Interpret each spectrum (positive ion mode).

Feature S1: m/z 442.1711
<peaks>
333.1331 | 21 C18H21O6+
347.1129 | 35 C18H19O7+ loss of C2H9NO3
361.1282 | 39 C19H21O7+ loss of CH7NO3
361.1645 | 27
375.1075 | 26 C19H19O8+ loss of CH9NO2
379.1391 | 38 C19H23O8+ loss of CH5NO2
389.1234 | 44 C20H21O8+ loss of 2 H2O + NH3
389.1592 | 33
393.1180 | 28 C19H21O9+ loss of CH7NO
407.1338 | 100 C20H23O9+ loss of H2O + NH3
407.1697 | 53
425.1445 | 74 C20H25O10+ loss of NH3
425.1806 | 29
442.1689 | 51 C20H28NO10+ (precursor)
</peaks>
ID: Likely formula C20H24O10 ([M+NH4]+, ion C20H28NO10+). Observed at 4.7 min.

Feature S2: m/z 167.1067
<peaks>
55.0178 | 11 C3H3O+
67.0541 | 9 C5H7+
79.0541 | 65 C6H7+ loss of C4H8O2
81.0697 | 42 C6H9+ loss of C4H6O2
91.0541 | 22 C7H7+ loss of C3H8O2
93.0697 | 48 C7H9+ loss of C3H6O2
105.0698 | 29 C8H9+ loss of C2H6O2
107.0855 | 100 C8H11+ loss of C2H4O2
109.0647 | 58 C7H9O+ loss of C3H6O
121.1011 | 33 C9H13+ loss of CH2O2
125.0960 | 13 C8H13O+ loss of C2H2O
131.0855 | 34 C10H11+ loss of 2 H2O
149.0961 | 74 C10H13O+ loss of H2O
167.1067 | 25 C10H15O2+ (precursor)
</peaks>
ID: The ion is C10H15O2+. May be an in-source fragment. Observed at 4.8 min.

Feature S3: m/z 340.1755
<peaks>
74.0236 | 12 C2H4NO2+
80.0494 | 13 C5H6N+
95.0855 | 30 C7H11+
133.1012 | 12 C10H13+
161.0961 | 12 C11H13O+
175.1117 | 29 C12H15O+
202.1227 | 18 C13H16NO+
203.1066 | 26 C13H15O2+
207.1380 | 15 C13H19O2+
234.1488 | 15 C14H20NO2+
262.1438 | 16 C15H20NO3+ loss of C2H6O3
294.1700 | 64 C16H24NO4+ loss of CH2O2
308.1491 | 10 C16H22NO5+ loss of CH4O
340.1754 | 100 C17H26NO6+ (precursor)
</peaks>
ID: Likely formula C17H25NO6 ([M+H]+, ion C17H26NO6+). Observed at 4.7 min.

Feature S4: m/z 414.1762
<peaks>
273.1122 | 23 C16H17O4+
301.1072 | 25 C17H17O5+
315.1231 | 24 C18H19O5+ loss of CH9NO4
319.1178 | 31 C17H19O6+ loss of C2H9NO3
333.1335 | 44 C18H21O6+ loss of CH7NO3
337.1285 | 22 C17H21O7+ loss of C2H7NO2
347.1126 | 25 C18H19O7+ loss of CH9NO2
351.1443 | 41 C18H23O7+ loss of CH5NO2
361.1284 | 43 C19H21O7+ loss of 2 H2O + NH3
379.1030 | 27
379.1391 | 100 C19H23O8+ loss of H2O + NH3
379.1750 | 24
397.1495 | 73 C19H25O9+ loss of NH3
414.1737 | 35 C19H28NO9+ (precursor)
</peaks>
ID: The ion is C19H28NO9+. Observed at 4.5 min.

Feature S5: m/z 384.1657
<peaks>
261.1120 | 28 C15H17O4+
275.1277 | 29 C16H19O4+
289.1069 | 34 C16H17O5+ loss of C2H9NO3
303.1226 | 41 C17H19O5+ loss of CH7NO3
321.1332 | 48 C17H21O6+ loss of CH5NO2
331.1176 | 41 C18H19O6+ loss of 2 H2O + NH3
334.1291 | 29
349.1281 | 100 C18H21O7+ loss of H2O + NH3
349.1647 | 30
352.1393 | 47 C17H22NO7+ loss of CH4O
366.1550 | 43 C18H24NO7+ loss of H2O
367.1389 | 94 C18H23O8+ loss of NH3
367.1748 | 26
384.1642 | 84 C18H26NO8+ (precursor)
</peaks>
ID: The ion is C18H26NO8+. Observed at 4.6 min.

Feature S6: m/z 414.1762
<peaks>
273.1120 | 23 C16H17O4+
301.1073 | 25 C17H17O5+
319.1176 | 31 C17H19O6+ loss of C2H9NO3
333.1333 | 45 C18H21O6+ loss of CH7NO3
347.1126 | 28 C18H19O7+ loss of CH9NO2
351.1440 | 48 C18H23O7+ loss of CH5NO2
361.1281 | 48 C19H21O7+ loss of 2 H2O + NH3
365.1230 | 24 C18H21O8+ loss of CH7NO
379.1026 | 29
379.1389 | 100 C19H23O8+ loss of H2O + NH3
379.1747 | 27
397.1135 | 23
397.1494 | 55 C19H25O9+ loss of NH3
414.1718 | 39 C19H28NO9+ (precursor)
</peaks>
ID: Likely formula C19H24O9 ([M+NH4]+, ion C19H28NO9+). Observed at 4.6 min.

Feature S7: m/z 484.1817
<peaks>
389.1234 | 27 C20H21O8+ loss of C2H9NO3
403.1388 | 42 C21H23O8+ loss of CH7NO3
403.1750 | 33
417.1187 | 27
421.1497 | 40 C21H25O9+ loss of CH5NO2
431.1339 | 49 C22H23O9+ loss of 2 H2O + NH3
431.1694 | 36
449.1080 | 25
449.1444 | 100 C22H25O10+ loss of H2O + NH3
449.1808 | 71
466.1700 | 35 C22H28NO10+ loss of H2O
467.1548 | 72 C22H27O11+ loss of NH3
467.1921 | 24
484.1794 | 60 C22H30NO11+ (precursor)
</peaks>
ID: The ion is C22H30NO11+. Observed at 4.5 min.

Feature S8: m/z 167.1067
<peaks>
55.0177 | 12 C3H3O+
79.0540 | 33 C6H7+ loss of C4H8O2
81.0697 | 22 C6H9+ loss of C4H6O2
91.0540 | 28 C7H7+ loss of C3H8O2
93.0697 | 25 C7H9+ loss of C3H6O2
97.0646 | 12 C6H9O+ loss of C4H6O
105.0697 | 11 C8H9+ loss of C2H6O2
107.0854 | 84 C8H11+ loss of C2H4O2
109.0647 | 100 C7H9O+ loss of C3H6O
121.1010 | 26 C9H13+ loss of CH2O2
125.0960 | 10 C8H13O+ loss of C2H2O
131.0855 | 32 C10H11+ loss of 2 H2O
149.0960 | 56 C10H13O+ loss of H2O
167.1067 | 87 C10H15O2+ (precursor)
</peaks>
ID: The ion is C10H15O2+. Observed at 4.7 min.

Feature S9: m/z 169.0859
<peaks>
67.0541 | 7 C5H7+
71.0490 | 19 C4H7O+ loss of C5H6O2
79.0541 | 9 C6H7+ loss of C3H6O3
81.0697 | 48 C6H9+ loss of C3H4O3
85.0646 | 18 C5H9O+ loss of C4H4O2
95.0490 | 7 C6H7O+ loss of C3H6O2
99.0439 | 29 C5H7O2+ loss of C4H6O
109.0648 | 70 C7H9O+ loss of C2H4O2
123.0804 | 16 C8H11O+ loss of CH2O2
127.0754 | 100 C7H11O2+ loss of C2H2O
137.0597 | 23 C8H9O2+ loss of CH4O
141.0910 | 23 C8H13O2+ loss of CO
151.0754 | 19 C9H11O2+ loss of H2O
169.0860 | 49 C9H13O3+ (precursor)
</peaks>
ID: Likely formula C9H12O3 ([M+H]+, ion C9H13O3+). Observed at 4.7 min.
Structure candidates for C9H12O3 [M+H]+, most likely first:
- 0.06 3-methyl-4,7-dioxooct-2-enal, CC(=O)CCC(=O)C(C)=CC=O
- 0.05 3-acetyl-4-methylhex-3-ene-2,5-dione, CC(=O)C(C)=C(C(C)=O)C(C)=O
- 0.04 4-acetylhept-3-ene-2,6-dione, CC(=O)C=C(CC(C)=O)C(C)=O
- 0.04 CC(=O)C1=C(C)OC2OCCC12
- 0.81 something else

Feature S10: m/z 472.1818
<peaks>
345.1334 | 23 C19H21O6+
359.1127 | 33 C19H19O7+
373.1283 | 33 C20H21O7+ loss of CH9NO4
377.1231 | 37 C19H21O8+ loss of C2H9NO3
391.1389 | 45 C20H23O8+ loss of CH7NO3
405.1180 | 39 C20H21O9+ loss of CH9NO2
409.1491 | 47 C20H25O9+ loss of CH5NO2
419.1336 | 62 C21H23O9+ loss of 2 H2O + NH3
419.1696 | 36
423.1285 | 33 C20H23O10+ loss of CH7NO
437.1082 | 27
437.1443 | 100 C21H25O10+ loss of H2O + NH3
437.1802 | 45
455.1541 | 52 C21H27O11+ loss of NH3
</peaks>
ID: Likely formula C21H26O11 ([M+NH4]+, ion C21H30NO11+). Observed at 4.6 min.

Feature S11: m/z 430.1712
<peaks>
289.1072 | 24 C16H17O5+
317.1019 | 30 C17H17O6+
331.1176 | 21 C18H19O6+ loss of CH9NO4
335.1126 | 35 C17H19O7+ loss of C2H9NO3
349.1283 | 46 C18H21O7+ loss of CH7NO3
353.1233 | 20 C17H21O8+ loss of C2H7NO2
363.1079 | 35 C18H19O8+ loss of CH9NO2
367.1388 | 45 C18H23O8+ loss of CH5NO2
377.1231 | 46 C19H21O8+ loss of 2 H2O + NH3
377.1596 | 36
381.1180 | 31 C18H21O9+ loss of CH7NO
395.1336 | 100 C19H23O9+ loss of H2O + NH3
395.1696 | 31
413.1442 | 55 C19H25O10+ loss of NH3
</peaks>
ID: Likely formula C19H24O10 ([M+NH4]+, ion C19H28NO10+). Observed at 4.5 min.

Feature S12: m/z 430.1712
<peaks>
289.1068 | 25 C16H17O5+
317.1018 | 28 C17H17O6+
331.1175 | 23 C18H19O6+ loss of CH9NO4
335.1123 | 39 C17H19O7+ loss of C2H9NO3
349.1282 | 51 C18H21O7+ loss of CH7NO3
353.1226 | 24 C17H21O8+ loss of C2H7NO2
363.1074 | 38 C18H19O8+ loss of CH9NO2
367.1386 | 45 C18H23O8+ loss of CH5NO2
377.1233 | 58 C19H21O8+ loss of 2 H2O + NH3
377.1591 | 36
381.1181 | 28 C18H21O9+ loss of CH7NO
395.1337 | 100 C19H23O9+ loss of H2O + NH3
395.1697 | 44
413.1438 | 47 C19H25O10+ loss of NH3
</peaks>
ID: Likely formula C19H24O10 ([M+NH4]+, ion C19H28NO10+). Observed at 4.6 min.

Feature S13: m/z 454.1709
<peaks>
359.1128 | 27 C19H19O7+ loss of C2H9NO3
373.1283 | 37 C20H21O7+ loss of CH7NO3
373.1651 | 37
391.1392 | 44 C20H23O8+ loss of CH5NO2
391.1750 | 25
394.1500 | 25 C19H24NO8+ loss of C2H4O2
401.1594 | 39
419.1341 | 83 C21H23O9+ loss of H2O + NH3
419.1703 | 77
422.1447 | 45 C20H24NO9+ loss of CH4O
436.1616 | 41
437.1446 | 73 C21H25O10+ loss of NH3
437.1806 | 51
454.1710 | 100 C21H28NO10+ (precursor)
</peaks>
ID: The ion is C21H28NO10+. Observed at 4.9 min.

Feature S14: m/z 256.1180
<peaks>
69.0696 | 15 C5H9+
108.0441 | 29 C6H6NO+
120.0652 | 11 C4H10NO3+
122.0598 | 19 C7H8NO+
136.0755 | 12 C8H10NO+
150.0548 | 21 C8H8NO2+
154.0861 | 16 C8H12NO2+
164.0704 | 17 C9H10NO2+ loss of C3H8O3
182.0810 | 100 C9H12NO3+ loss of C3H6O2
196.0966 | 36 C10H14NO3+ loss of C2H4O2
198.1275 | 15
199.1353 | 55
224.0915 | 28 C11H14NO4+ loss of CH4O
256.1176 | 25 C12H18NO5+ (precursor)
</peaks>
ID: The ion is C12H18NO5+. Observed at 4.4 min.

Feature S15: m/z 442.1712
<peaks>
347.1125 | 36 C18H19O7+ loss of C2H9NO3
361.1281 | 34 C19H21O7+ loss of CH7NO3
361.1645 | 30
365.1232 | 27 C18H21O8+ loss of C2H7NO2
375.1075 | 35 C19H19O8+ loss of CH9NO2
379.1388 | 42 C19H23O8+ loss of CH5NO2
389.1232 | 34 C20H21O8+ loss of 2 H2O + NH3
389.1591 | 32
407.1338 | 100 C20H23O9+ loss of H2O + NH3
407.1697 | 62
410.1443 | 30 C19H24NO9+ loss of CH4O
425.1440 | 61 C20H25O10+ loss of NH3
425.1798 | 32
442.1688 | 48 C20H28NO10+ (precursor)
</peaks>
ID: The ion is C20H28NO10+. Observed at 4.8 min.

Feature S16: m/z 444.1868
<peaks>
331.1177 | 36 C18H19O6+
349.0917 | 24 C17H17O8+ loss of C3H13NO2
349.1282 | 28 C18H21O7+ loss of C2H9NO3
363.1437 | 44 C19H23O7+ loss of CH7NO3
377.1230 | 39 C19H21O8+ loss of CH9NO2
381.1179 | 33 C18H21O9+ loss of C2H9NO
381.1539 | 31 C19H25O8+ loss of CH5NO2
391.1387 | 55 C20H23O8+ loss of 2 H2O + NH3
395.1336 | 30 C19H23O9+ loss of CH7NO
409.1131 | 45
409.1493 | 100 C20H25O9+ loss of H2O + NH3
409.1846 | 23
427.1231 | 24
427.1593 | 44 C20H27O10+ loss of NH3
</peaks>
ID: Likely formula C20H26O10 ([M+NH4]+, ion C20H30NO10+). Observed at 4.5 min.

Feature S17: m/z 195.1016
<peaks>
79.0540 | 22 C6H7+
85.0282 | 41 C4H5O2+
91.0541 | 15 C7H7+
93.0697 | 34 C7H9+
95.0490 | 13 C6H7O+
105.0697 | 17 C8H9+ loss of C3H6O3
107.0854 | 35 C8H11+ loss of C3H4O3
121.0646 | 20 C8H9O+ loss of C3H6O2
131.0854 | 23 C10H11+ loss of CH2O2 + H2O
135.0803 | 50 C9H11O+ loss of C2H4O2
149.0960 | 78 C10H13O+ loss of CH2O2
157.0494 | 14
177.0909 | 36 C11H13O2+ loss of H2O
195.1014 | 100 C11H15O3+ (precursor)
</peaks>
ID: The ion is C11H15O3+. Observed at 4.5 min.

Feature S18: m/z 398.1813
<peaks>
303.1227 | 34 C17H19O5+ loss of C2H9NO3
317.1385 | 54 C18H21O5+ loss of CH7NO3
320.1138 | 32
335.1124 | 29 C17H19O7+ loss of C2H9NO
335.1490 | 44 C18H23O6+ loss of CH5NO2
345.1334 | 51 C19H21O6+ loss of 2 H2O + NH3
348.1086 | 29
363.1070 | 39
363.1439 | 100 C19H23O7+ loss of H2O + NH3
366.1187 | 56
380.1354 | 34
381.1184 | 31
381.1544 | 90 C19H25O8+ loss of NH3
398.1793 | 78 C19H28NO8+ (precursor)
</peaks>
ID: The ion is C19H28NO8+. Observed at 4.8 min.

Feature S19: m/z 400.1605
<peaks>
259.0963 | 27 C15H15O4+
305.1014 | 33 C16H17O6+ loss of C2H9NO3
319.1175 | 47 C17H19O6+ loss of CH7NO3
319.1538 | 27
337.1277 | 46 C17H21O7+ loss of CH5NO2
347.1124 | 32 C18H19O7+ loss of 2 H2O + NH3
347.1487 | 37
351.1072 | 35 C17H19O8+ loss of CH7NO
365.1228 | 100 C18H21O8+ loss of H2O + NH3
365.1593 | 57
368.1339 | 33 C17H22NO8+ loss of CH4O
383.1334 | 71 C18H23O9+ loss of NH3
383.1697 | 31
400.1565 | 34 C18H26NO9+ (precursor)
</peaks>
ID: The ion is C18H26NO9+. Observed at 4.7 min.

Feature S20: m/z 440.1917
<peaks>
345.1331 | 28 C19H21O6+ loss of C2H9NO3
359.1489 | 47 C20H23O6+ loss of CH7NO3
377.1238 | 27
377.1596 | 39 C20H25O7+ loss of CH5NO2
387.1439 | 46 C21H23O7+ loss of 2 H2O + NH3
390.1194 | 25
390.1557 | 25
405.1181 | 64
405.1545 | 100 C21H25O8+ loss of H2O + NH3
408.1302 | 32
422.1454 | 27
423.1288 | 53
423.1650 | 67 C21H27O9+ loss of NH3
440.1915 | 79 C21H30NO9+ (precursor)
</peaks>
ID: The ion is C21H30NO9+. Observed at 4.8 min.

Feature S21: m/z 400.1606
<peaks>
287.0913 | 25 C16H15O5+
305.1021 | 27 C16H17O6+ loss of C2H9NO3
319.1177 | 38 C17H19O6+ loss of CH7NO3
319.1539 | 27
333.0968 | 26 C17H17O7+ loss of CH9NO2
337.1285 | 64 C17H21O7+ loss of CH5NO2
347.1125 | 39 C18H19O7+ loss of 2 H2O + NH3
347.1492 | 39
365.1233 | 100 C18H21O8+ loss of H2O + NH3
365.1595 | 56
368.1335 | 28 C17H22NO8+ loss of CH4O
382.1490 | 26 C18H24NO8+ loss of H2O
383.1339 | 70 C18H23O9+ loss of NH3
400.1580 | 44 C18H26NO9+ (precursor)
</peaks>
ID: The ion is C18H26NO9+. Observed at 4.4 min.

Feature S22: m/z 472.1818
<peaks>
331.1177 | 26 C18H19O6+
359.1129 | 28 C19H19O7+
377.1232 | 41 C19H21O8+ loss of C2H9NO3
391.1389 | 45 C20H23O8+ loss of CH7NO3
405.1180 | 37 C20H21O9+ loss of CH9NO2
409.1493 | 44 C20H25O9+ loss of CH5NO2
419.1339 | 48 C21H23O9+ loss of 2 H2O + NH3
419.1703 | 40
423.1287 | 33 C20H23O10+ loss of CH7NO
437.1081 | 24
437.1443 | 100 C21H25O10+ loss of H2O + NH3
437.1803 | 54
455.1546 | 54 C21H27O11+ loss of NH3
455.1899 | 22
</peaks>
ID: Likely formula C21H26O11 ([M+NH4]+, ion C21H30NO11+). Observed at 4.7 min.

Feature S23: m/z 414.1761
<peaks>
301.1069 | 27 C17H17O5+
319.1174 | 31 C17H19O6+ loss of C2H9NO3
333.1330 | 52 C18H21O6+ loss of CH7NO3
347.1125 | 32 C18H19O7+ loss of CH9NO2
351.1070 | 24 C17H19O8+ loss of C2H9NO
351.1439 | 42 C18H23O7+ loss of CH5NO2
361.1281 | 50 C19H21O7+ loss of 2 H2O + NH3
365.1230 | 24 C18H21O8+ loss of CH7NO
379.1024 | 38
379.1388 | 100 C19H23O8+ loss of H2O + NH3
396.1642 | 21 C19H26NO8+ loss of H2O
397.1129 | 24
397.1493 | 70 C19H25O9+ loss of NH3
414.1700 | 45
</peaks>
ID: The ion is C19H28NO9+. Observed at 4.4 min.

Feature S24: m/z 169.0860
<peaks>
55.0177 | 100 C3H3O+
67.0539 | 11 C5H7+
79.0539 | 67 C6H7+ loss of C3H6O3
81.0695 | 30 C6H9+ loss of C3H4O3
91.0539 | 13 C7H7+ loss of C2H6O3
95.0488 | 20 C6H7O+ loss of C3H6O2
95.0852 | 23 C7H11+ loss of C2H2O3
105.0696 | 29 C8H9+ loss of CH2O2 + H2O
107.0489 | 20 C7H7O+ loss of C2H6O2
109.0646 | 83 C7H9O+ loss of C2H4O2
123.0802 | 37 C8H11O+ loss of CH2O2
133.0646 | 17 C9H9O+ loss of 2 H2O
141.0696 | 11
151.0752 | 31 C9H11O2+ loss of H2O
</peaks>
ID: The ion is C9H13O3+. Observed at 4.4 min.

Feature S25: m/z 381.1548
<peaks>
201.0909 | 38 C13H13O2+
229.1223 | 39 C15H17O2+
243.1012 | 46 C15H15O3+
257.1170 | 39 C16H17O3+
261.1118 | 37 C15H17O4+
275.1276 | 37 C16H19O4+
285.1122 | 49 C17H17O4+ loss of C2H8O4
289.1070 | 38 C16H17O5+ loss of C3H8O3
301.0706 | 100 C16H13O6+ loss of C3H12O2
303.1228 | 45 C17H19O5+ loss of C2H6O3
317.1385 | 37 C18H21O5+ loss of CH2O2 + H2O
331.1288 | 37
349.1393 | 84
363.1452 | 51
</peaks>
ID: Likely formula C19H24O8 ([M+H]+, ion C19H25O8+). Observed at 4.8 min.

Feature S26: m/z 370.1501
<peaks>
289.1070 | 41 C16H17O5+ loss of CH7NO3
289.1436 | 40
292.1186 | 32
307.1175 | 53 C16H19O6+ loss of CH5NO2
310.1287 | 33 C15H20NO6+ loss of C2H4O2
317.1383 | 40
320.1134 | 40
335.1125 | 64 C17H19O7+ loss of H2O + NH3
335.1490 | 61
338.1233 | 77 C16H20NO7+ loss of CH4O
352.1400 | 45
353.1233 | 80 C17H21O8+ loss of NH3
353.1593 | 58
370.1491 | 100 C17H24NO8+ (precursor)
</peaks>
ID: The ion is C17H24NO8+. Observed at 4.6 min.

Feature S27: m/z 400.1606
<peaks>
305.1017 | 34 C16H17O6+ loss of C2H9NO3
319.1175 | 40 C17H19O6+ loss of CH7NO3
319.1543 | 26
323.1126 | 31 C16H19O7+ loss of C2H7NO2
337.1279 | 50 C17H21O7+ loss of CH5NO2
347.1125 | 42 C18H19O7+ loss of 2 H2O + NH3
347.1487 | 44
351.1071 | 33 C17H19O8+ loss of CH7NO
365.1230 | 100 C18H21O8+ loss of H2O + NH3
365.1594 | 61
368.1342 | 38 C17H22NO8+ loss of CH4O
383.1336 | 76 C18H23O9+ loss of NH3
383.1689 | 31
400.1571 | 48 C18H26NO9+ (precursor)
</peaks>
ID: The ion is C18H26NO9+. Observed at 4.5 min.

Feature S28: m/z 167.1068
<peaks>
55.0177 | 20 C3H3O+
79.0540 | 28 C6H7+ loss of C4H8O2
81.0696 | 32 C6H9+ loss of C4H6O2
91.0540 | 12 C7H7+ loss of C3H8O2
93.0697 | 24 C7H9+ loss of C3H6O2
105.0697 | 13 C8H9+ loss of C2H6O2
107.0490 | 11 C7H7O+ loss of C3H8O
107.0853 | 100 C8H11+ loss of C2H4O2
109.0646 | 73 C7H9O+ loss of C3H6O
121.1010 | 28 C9H13+ loss of CH2O2
131.0854 | 9 C10H11+ loss of 2 H2O
139.0752 | 11 C8H11O2+ loss of C2H4
149.0960 | 52 C10H13O+ loss of H2O
167.1066 | 48 C10H15O2+ (precursor)
</peaks>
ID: The ion is C10H15O2+. Observed at 4.6 min.

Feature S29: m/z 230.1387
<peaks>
93.0697 | 6 C7H9+
95.0489 | 12 C6H7O+
105.0698 | 4
107.0854 | 18 C8H11+
117.0697 | 9 C9H9+
121.1011 | 5 C9H13+
131.0854 | 15 C10H11+ loss of CH9NO4
135.0803 | 6 C9H11O+ loss of C2H9NO3
149.0960 | 35 C10H13O+ loss of CH7NO3
159.0803 | 20 C11H11O+ loss of H9NO3
167.1065 | 9 C10H15O2+ loss of CH5NO2
177.0909 | 100 C11H13O2+ loss of 2 H2O + NH3
195.1015 | 62 C11H15O3+ loss of H2O + NH3
213.1120 | 61 C11H17O4+ loss of NH3
</peaks>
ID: Likely formula C11H16O4 ([M+NH4]+, ion C11H20NO4+). Observed at 4.5 min.

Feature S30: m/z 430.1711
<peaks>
127.0388 | 43 C6H7O3+
199.0422 | 89
200.0456 | 47 C12H8O3+•
217.0528 | 61
335.1125 | 44 C17H19O7+ loss of C2H9NO3
345.9746 | 47
349.1282 | 51 C18H21O7+ loss of CH7NO3
363.1076 | 50 C18H19O8+ loss of CH9NO2
367.1389 | 45 C18H23O8+ loss of CH5NO2
377.1231 | 46 C19H21O8+ loss of 2 H2O + NH3
381.1180 | 39 C18H21O9+ loss of CH7NO
395.1335 | 100 C19H23O9+ loss of H2O + NH3
395.1691 | 49
413.1437 | 53 C19H25O10+ loss of NH3
</peaks>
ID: The ion is C19H28NO10+. Observed at 4.8 min.

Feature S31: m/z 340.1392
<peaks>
175.1115 | 37 C12H15O+
203.1065 | 47 C13H15O2+
234.1124 | 43 C13H16NO3+
248.0916 | 37 C13H14NO4+ loss of C3H8O3
262.1074 | 39 C14H16NO4+ loss of C2H6O3
280.1179 | 64 C14H18NO5+ loss of C2H4O2
290.1025 | 43 C15H16NO5+ loss of CH6O2
294.1337 | 33 C15H20NO5+ loss of CH2O2
294.1701 | 52
305.1017 | 32 C16H17O6+ loss of H2O + NH3
308.1127 | 81 C15H18NO6+ loss of CH4O
322.1288 | 55 C16H20NO6+ loss of H2O
323.1490 | 39
340.1386 | 100 C16H22NO7+ (precursor)
</peaks>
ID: The ion is C16H22NO7+. Observed at 4.8 min.

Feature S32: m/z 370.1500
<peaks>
89.0595 | 76 C4H9O2+
133.0858 | 37 C6H13O3+
289.1070 | 51 C16H17O5+ loss of CH7NO3
307.1174 | 52 C16H19O6+ loss of CH5NO2
310.1288 | 38 C15H20NO6+ loss of C2H4O2
317.1384 | 40
320.1133 | 43 C16H18NO6+ loss of CH6O2
335.1125 | 93 C17H19O7+ loss of H2O + NH3
335.1490 | 75
338.1235 | 81 C16H20NO7+ loss of CH4O
352.1397 | 55
353.1230 | 81 C17H21O8+ loss of NH3
353.1598 | 56
370.1491 | 100 C17H24NO8+ (precursor)
</peaks>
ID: The ion is C17H24NO8+. Observed at 4.5 min.

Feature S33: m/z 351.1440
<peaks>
203.1065 | 44 C13H15O2+
213.0908 | 47 C14H13O2+
217.0857 | 52 C13H13O3+
227.1065 | 49 C15H15O2+
231.1014 | 59 C14H15O3+
245.0806 | 53 C14H13O4+
245.1171 | 68 C15H17O3+
255.1014 | 47 C16H15O3+ loss of C2H8O4
273.1120 | 66 C16H17O4+ loss of C2H6O3
287.1276 | 58 C17H19O4+ loss of CH2O2 + H2O
305.1382 | 51 C17H21O5+ loss of CH2O2
319.1290 | 64
333.1338 | 66
351.1432 | 100 C18H23O7+ (precursor)
</peaks>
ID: Likely formula C18H22O7 ([M+H]+, ion C18H23O7+). Observed at 4.8 min.

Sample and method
MS platform: Orbitrap Fusion Lumos
Material: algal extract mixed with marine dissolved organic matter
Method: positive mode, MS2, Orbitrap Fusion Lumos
Title: DOM LCMS-Interlab Study 2021 Lab5, version 2
